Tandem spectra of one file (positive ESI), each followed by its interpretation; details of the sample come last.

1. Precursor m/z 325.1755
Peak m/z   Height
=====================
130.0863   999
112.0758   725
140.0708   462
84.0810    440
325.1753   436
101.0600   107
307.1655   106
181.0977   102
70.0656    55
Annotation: Tentative composition C16H25N2O5+. Confidence 0.63. RT = 145 s.
Annotated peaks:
- 70.0656 = C4H8N+
- 84.0810 = C5H10N+
- 101.0600 = C5H9O2+
- 112.0758 = C6H10NO+
- 130.0863 = C6H12NO2+ loss of C10H13NO3
- 140.0708 = C7H10NO2+ loss of C9H15NO3
- 181.0977 = C9H13N2O2+ loss of C7H12O3
- 307.1655 = C16H23N2O4+ loss of H2O
- 325.1753 = C16H25N2O5+ (precursor)

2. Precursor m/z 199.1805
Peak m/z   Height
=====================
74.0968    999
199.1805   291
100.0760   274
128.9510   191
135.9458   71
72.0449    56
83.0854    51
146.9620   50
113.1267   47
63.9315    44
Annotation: Ion C11H23N2O+, likely [M+H]+ of C11H22N2O; structure open. Class: Organic carbonic acids and derivatives. Confidence 0.97. RT = 95 s.
Ranked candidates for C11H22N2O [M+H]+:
- 3-cyclohexyl-1,1-diethylurea, CCN(CC)C(=O)NC1CCCCC1 18%
- not listed 82%
Annotated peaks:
- 72.0449 = C3H6NO+ loss of C8H17N
- 74.0968 = C4H12N+ loss of C7H11NO
- 83.0854 = C6H11+ loss of C5H12N2O
- 100.0760 = C5H10NO+ loss of C6H13N
- 199.1805 = C11H23N2O+ (precursor)

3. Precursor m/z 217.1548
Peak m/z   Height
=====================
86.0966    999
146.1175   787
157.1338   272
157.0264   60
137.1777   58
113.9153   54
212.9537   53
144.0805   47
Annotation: Ion C10H21N2O3+, likely [M+H]+ of C10H20N2O3; structure open. Class: Carboxylic acids and derivatives. Confidence 0.98. RT = 114 s.
Annotated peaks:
- 86.0966 = C5H12N+ loss of C5H9NO3
- 146.1175 = C7H16NO2+ loss of C3H5NO
- 157.1338 = C8H17N2O+ loss of C2H4O2

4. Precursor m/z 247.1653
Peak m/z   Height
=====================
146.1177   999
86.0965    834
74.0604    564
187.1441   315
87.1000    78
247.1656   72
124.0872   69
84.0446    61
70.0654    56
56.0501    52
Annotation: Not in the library, but it fragments like Thr-Ile (CCC(C)C(NC(=O)C(N)C(C)O)C(=O)O) offset by +14.0157 = +CH2. Ion C11H23N2O4+, neutral C11H22N2O4. Suggests one more CH2 (methylated form or homolog). Treat the relationship as a lead only. RT = 130 s.
Annotated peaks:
- 56.0501 = C3H6N+ loss of C8H17NO4
- 70.0654 = C4H8N+ loss of C7H15NO4
- 74.0604 = C3H8NO+ loss of C8H15NO3
- 84.0446 = C4H6NO+ loss of C7H17NO3
- 86.0965 = C5H12N+ loss of C6H11NO4
- 146.1177 = C7H16NO2+ loss of C4H7NO2
- 187.1441 = C9H19N2O2+ loss of C2H4O2
- 247.1656 = C11H23N2O4+ (precursor)

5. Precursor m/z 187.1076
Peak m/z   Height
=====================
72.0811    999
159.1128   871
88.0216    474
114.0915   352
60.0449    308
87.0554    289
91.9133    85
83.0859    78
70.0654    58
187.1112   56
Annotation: The ion is C8H15N2O3+. Class: Carboxylic acids and derivatives. Confidence 0.99. RT = 126 s.
Ranked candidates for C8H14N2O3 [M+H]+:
- 3-(hydroxymethyl)-6-propan-2-ylpiperazine-2,5-dione, CC(C)C1NC(=O)C(CO)NC1=O 38%
- not listed 62%
Annotated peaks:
- 60.0449 = C2H6NO+ loss of C6H9NO2
- 70.0654 = C4H8N+ loss of C4H7NO3
- 72.0811 = C4H10N+ loss of C4H5NO3
- 83.0859 = C6H11+ loss of C2H4N2O3
- 87.0554 = C3H7N2O+ loss of C5H8O2
- 114.0915 = C6H12NO+ loss of C2H3NO2
- 159.1128 = C7H15N2O2+ loss of CO

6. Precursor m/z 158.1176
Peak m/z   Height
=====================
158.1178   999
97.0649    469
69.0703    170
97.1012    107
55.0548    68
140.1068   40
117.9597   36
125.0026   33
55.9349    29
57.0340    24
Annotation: The ion is C8H16NO2+. Confidence 1.00. RT = 119 s.
Annotated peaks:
- 55.0548 = C4H7+ loss of C4H9NO2
- 57.0340 = C3H5O+ loss of C5H11NO
- 69.0703 = C5H9+ loss of C3H7NO2
- 97.0649 = C6H9O+ loss of C2H7NO
- 97.1012 = C7H13+ loss of CH3NO2
- 140.1068 = C8H14NO+ loss of H2O
- 158.1178 = C8H16NO2+ (precursor)

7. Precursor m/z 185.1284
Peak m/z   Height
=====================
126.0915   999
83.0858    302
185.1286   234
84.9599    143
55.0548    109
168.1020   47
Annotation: The ion is C9H17N2O2+. Confidence 0.94. RT = 104 s.
Annotated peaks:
- 55.0548 = C4H7+ loss of C5H10N2O2
- 83.0858 = C6H11+ loss of C3H6N2O2
- 126.0915 = C7H12NO+ loss of C2H5NO
- 168.1020 = C9H14NO2+ loss of NH3
- 185.1286 = C9H17N2O2+ (precursor)

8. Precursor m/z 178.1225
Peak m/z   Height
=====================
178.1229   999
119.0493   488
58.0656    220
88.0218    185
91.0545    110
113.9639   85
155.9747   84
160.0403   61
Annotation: The ion is C11H16NO+. Confidence 1.00. RT = 108 s.
Ranked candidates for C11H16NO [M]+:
- (3-formylphenyl)methyl-trimethylazanium, C[N+](C)(C)Cc1cccc(C=O)c1 29%
- (2-formylphenyl)methyl-trimethylazanium, C[N+](C)(C)Cc1ccccc1C=O 27%
- trimethyl(phenacyl)azanium, C[N+](C)(C)CC(=O)c1ccccc1 16%
- (4-formylphenyl)methyl-trimethylazanium, C[N+](C)(C)Cc1ccc(C=O)cc1 4%
- not listed 24%
Annotated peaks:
- 58.0656 = C3H8N+ loss of C8H8O
- 91.0545 = C7H7+ loss of C4H9NO
- 119.0493 = C8H7O+ loss of C3H9N
- 178.1229 = C11H16NO+ (precursor)

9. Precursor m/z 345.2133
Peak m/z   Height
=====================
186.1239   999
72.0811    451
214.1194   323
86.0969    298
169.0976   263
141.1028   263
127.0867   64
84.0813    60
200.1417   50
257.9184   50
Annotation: Ion C15H29N4O5+, likely [M+H]+ of C15H28N4O5; structure open. Confidence 0.96. RT = 123 s.
Ranked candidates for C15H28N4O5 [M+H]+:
- Asn-Val-Ile, CCC(C)C(NC(=O)C(NC(=O)C(N)CC(N)=O)C(C)C)C(=O)O 11%
- Asn-Val-Leu, CC(C)CC(NC(=O)C(NC(=O)C(N)CC(N)=O)C(C)C)C(=O)O 5%
- not listed 84%
Annotated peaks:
- 72.0811 = C4H10N+
- 84.0813 = C5H10N+
- 86.0969 = C5H12N+
- 127.0867 = C6H11N2O+
- 141.1028 = C7H13N2O+
- 169.0976 = C8H13N2O2+ loss of C7H16N2O3
- 186.1239 = C8H16N3O2+ loss of C7H13NO3
- 214.1194 = C9H16N3O3+ loss of C6H13NO2

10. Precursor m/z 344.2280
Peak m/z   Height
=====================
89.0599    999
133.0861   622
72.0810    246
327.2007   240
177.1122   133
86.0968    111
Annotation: The ion is C14H34NO8+. Class: Organooxygen compounds. Confidence 1.00. RT = 132 s.
Annotated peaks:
- 89.0599 = C4H9O2+
- 133.0861 = C6H13O3+
- 177.1122 = C8H17O4+ loss of C6H17NO4
- 327.2007 = C14H31O8+ loss of NH3

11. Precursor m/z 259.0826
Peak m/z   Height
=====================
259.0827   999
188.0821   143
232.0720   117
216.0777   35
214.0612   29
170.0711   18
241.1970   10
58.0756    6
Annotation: Ion C12H11N4O3+, likely [M+H]+ of C12H10N4O3; structure open. Class: Pteridines and derivatives. Confidence 0.98. RT = 140 s.
Ranked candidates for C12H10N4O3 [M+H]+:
- 8-methoxy-7-methyl-1H-benzo[g]pteridine-2,4-dione, COc1cc2nc3[nH]c(=O)[nH]c(=O)c3nc2cc1C 10%
- 11-hydroxylumichrome, Cc1cc2nc3[nH]c(=O)[nH]c(=O)c3nc2cc1CO 7%
- not listed 83%
Annotated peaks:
- 170.0711 = C10H8N3+ loss of C2H3NO3
- 188.0821 = C10H10N3O+ loss of C2HNO2
- 214.0612 = C11H8N3O2+ loss of CH3NO
- 216.0777 = C11H10N3O2+ loss of HNCO
- 232.0720 = C11H10N3O3+ loss of HCN
- 259.0827 = C12H11N4O3+ (precursor)

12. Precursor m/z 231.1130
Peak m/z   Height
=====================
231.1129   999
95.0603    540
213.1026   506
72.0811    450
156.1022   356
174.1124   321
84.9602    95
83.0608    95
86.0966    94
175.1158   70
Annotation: The ion is C13H15N2O2+. Confidence 1.00. RT = 128 s.
Annotated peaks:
- 72.0811 = C4H10N+ loss of C9H5NO2
- 83.0608 = C4H7N2+ loss of C9H8O2
- 95.0603 = C5H7N2+ loss of C8H8O2
- 213.1026 = C13H13N2O+ loss of H2O
- 231.1129 = C13H15N2O2+ (precursor)

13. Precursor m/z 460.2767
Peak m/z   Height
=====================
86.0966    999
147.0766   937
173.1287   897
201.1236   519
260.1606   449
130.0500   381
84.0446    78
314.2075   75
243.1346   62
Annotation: Ion C20H38N5O7+, likely [M+H]+ of C20H37N5O7; structure open. Confidence 1.00. RT = 144 s.
Annotated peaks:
- 84.0446 = C4H6NO+
- 86.0966 = C5H12N+
- 130.0500 = C5H8NO3+
- 147.0766 = C5H11N2O3+
- 173.1287 = C8H17N2O2+
- 201.1236 = C9H17N2O3+
- 243.1346 = C11H19N2O4+
- 260.1606 = C11H22N3O4+
- 314.2075 = C15H28N3O4+ loss of C5H10N2O3

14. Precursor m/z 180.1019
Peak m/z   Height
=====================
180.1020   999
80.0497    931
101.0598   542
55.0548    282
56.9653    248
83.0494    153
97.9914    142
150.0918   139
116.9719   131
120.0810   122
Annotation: The ion is C10H14NO2+. Confidence 1.00. RT = 141 s.
Ranked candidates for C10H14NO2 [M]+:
- carboxybutylpyridinium, O=C(O)CCCC[n+]1ccccc1 29%
- not listed 71%
Annotated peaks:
- 55.0548 = C4H7+ loss of C6H7NO2
- 80.0497 = C5H6N+ loss of C5H8O2
- 83.0494 = C5H7O+ loss of C5H7NO
- 101.0598 = C5H9O2+ loss of C5H5N
- 120.0810 = C8H10N+ loss of C2H4O2
- 150.0918 = C9H12NO+ loss of CH2O
- 180.1020 = C10H14NO2+ (precursor)

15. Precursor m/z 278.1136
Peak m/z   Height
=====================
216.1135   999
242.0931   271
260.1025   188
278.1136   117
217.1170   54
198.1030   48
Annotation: Ion C13H16N3O4+, likely [M+H]+ of C13H15N3O4; structure open. Confidence 0.72. RT = 137 s.
Annotated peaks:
- 198.1030 = C12H12N3+ loss of CH4O4
- 216.1135 = C12H14N3O+ loss of CH2O3
- 242.0931 = C13H12N3O2+ loss of 2 H2O
- 260.1025 = C13H14N3O3+ loss of H2O
- 278.1136 = C13H16N3O4+ (precursor)

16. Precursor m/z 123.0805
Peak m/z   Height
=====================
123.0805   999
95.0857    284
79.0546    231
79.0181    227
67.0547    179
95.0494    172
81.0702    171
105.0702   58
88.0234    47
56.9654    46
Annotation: The ion is C8H11O+. Confidence 1.00. RT = 128 s.
Annotated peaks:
- 67.0547 = C5H7+ loss of C3H4O
- 79.0181 = C5H3O+ loss of C3H8
- 79.0546 = C6H7+ loss of C2H4O
- 81.0702 = C6H9+ loss of C2H2O
- 95.0494 = C6H7O+ loss of C2H4
- 95.0857 = C7H11+ loss of CO
- 105.0702 = C8H9+ loss of H2O
- 123.0805 = C8H11O+ (precursor)

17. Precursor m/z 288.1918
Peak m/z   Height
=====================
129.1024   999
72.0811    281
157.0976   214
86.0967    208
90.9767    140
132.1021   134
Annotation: Ion C13H26N3O4+, likely [M+H]+ of C13H25N3O4; structure open. Class: Carboxylic acids and derivatives. Confidence 0.99. RT = 127 s.
Ranked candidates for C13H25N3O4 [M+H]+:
- Gly-Val-Leu, CC(C)CC(NC(=O)C(NC(=O)CN)C(C)C)C(=O)O 32%
- Gly-Val-Ile, CCC(C)C(NC(=O)C(NC(=O)CN)C(C)C)C(=O)O 7%
- not listed 61%
Annotated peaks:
- 72.0811 = C4H10N+
- 86.0967 = C5H12N+
- 129.1024 = C6H13N2O+ loss of C7H13NO3
- 132.1021 = C6H14NO2+ loss of C7H12N2O2
- 157.0976 = C7H13N2O2+ loss of C6H13NO2

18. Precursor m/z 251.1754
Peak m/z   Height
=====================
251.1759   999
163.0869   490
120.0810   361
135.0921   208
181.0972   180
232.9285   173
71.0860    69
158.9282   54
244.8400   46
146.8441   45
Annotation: Ion C14H23N2O2+, likely [M+H]+ of C14H22N2O2; structure open. Class: Benzene and substituted derivatives. Confidence 0.91. RT = 128 s.
Annotated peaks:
- 71.0860 = C5H11+ loss of C9H12N2O2
- 120.0810 = C8H10N+ loss of C6H13NO2
- 135.0921 = C8H11N2+ loss of C6H12O2
- 163.0869 = C9H11N2O+ loss of C5H12O
- 181.0972 = C9H13N2O2+ loss of C5H10
- 251.1759 = C14H23N2O2+ (precursor)

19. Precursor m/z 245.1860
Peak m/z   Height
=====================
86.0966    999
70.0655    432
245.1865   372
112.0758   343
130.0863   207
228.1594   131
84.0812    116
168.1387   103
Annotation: Ion C12H25N2O3+, likely [M+H]+ of C12H24N2O3; structure open. Class: Carboxylic acids and derivatives. Confidence 0.85. RT = 124 s.
Annotated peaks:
- 70.0655 = C4H8N+ loss of C8H17NO3
- 84.0812 = C5H10N+ loss of C7H15NO3
- 86.0966 = C5H12N+ loss of C7H13NO3
- 112.0758 = C6H10NO+ loss of C6H15NO2
- 130.0863 = C6H12NO2+ loss of C6H13NO
- 168.1387 = C10H18NO+ loss of C2H7NO2
- 228.1594 = C12H22NO3+ loss of NH3
- 245.1865 = C12H25N2O3+ (precursor)

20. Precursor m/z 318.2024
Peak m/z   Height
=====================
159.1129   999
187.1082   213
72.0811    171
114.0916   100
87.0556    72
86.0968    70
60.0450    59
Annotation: Ion C14H28N3O5+, likely [M+H]+ of C14H27N3O5; structure open. Class: Carboxylic acids and derivatives. Confidence 1.00. RT = 124 s.
Ranked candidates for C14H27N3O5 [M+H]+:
- Ser-Val-Leu, CC(C)CC(NC(=O)C(NC(=O)C(N)CO)C(C)C)C(=O)O 15%
- Ser-Val-Ile, CCC(C)C(NC(=O)C(NC(=O)C(N)CO)C(C)C)C(=O)O 12%
- not listed 73%
Annotated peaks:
- 60.0450 = C2H6NO+
- 72.0811 = C4H10N+
- 86.0968 = C5H12N+
- 87.0556 = C3H7N2O+
- 114.0916 = C6H12NO+
- 159.1129 = C7H15N2O2+ loss of C7H13NO3
- 187.1082 = C8H15N2O3+ loss of C6H13NO2

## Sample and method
Organism or sample type: Rattus norvegicus
Acquired on: Q Exactive
Preparation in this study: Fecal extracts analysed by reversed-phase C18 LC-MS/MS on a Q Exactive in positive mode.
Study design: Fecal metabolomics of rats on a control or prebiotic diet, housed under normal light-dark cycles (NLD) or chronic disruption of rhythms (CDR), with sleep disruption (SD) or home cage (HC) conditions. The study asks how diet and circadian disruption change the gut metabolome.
Material: feces
Treatment: prebiotic diet
Setting: normal light-dark cycle
Study: ONR Primary - Rat - fecal
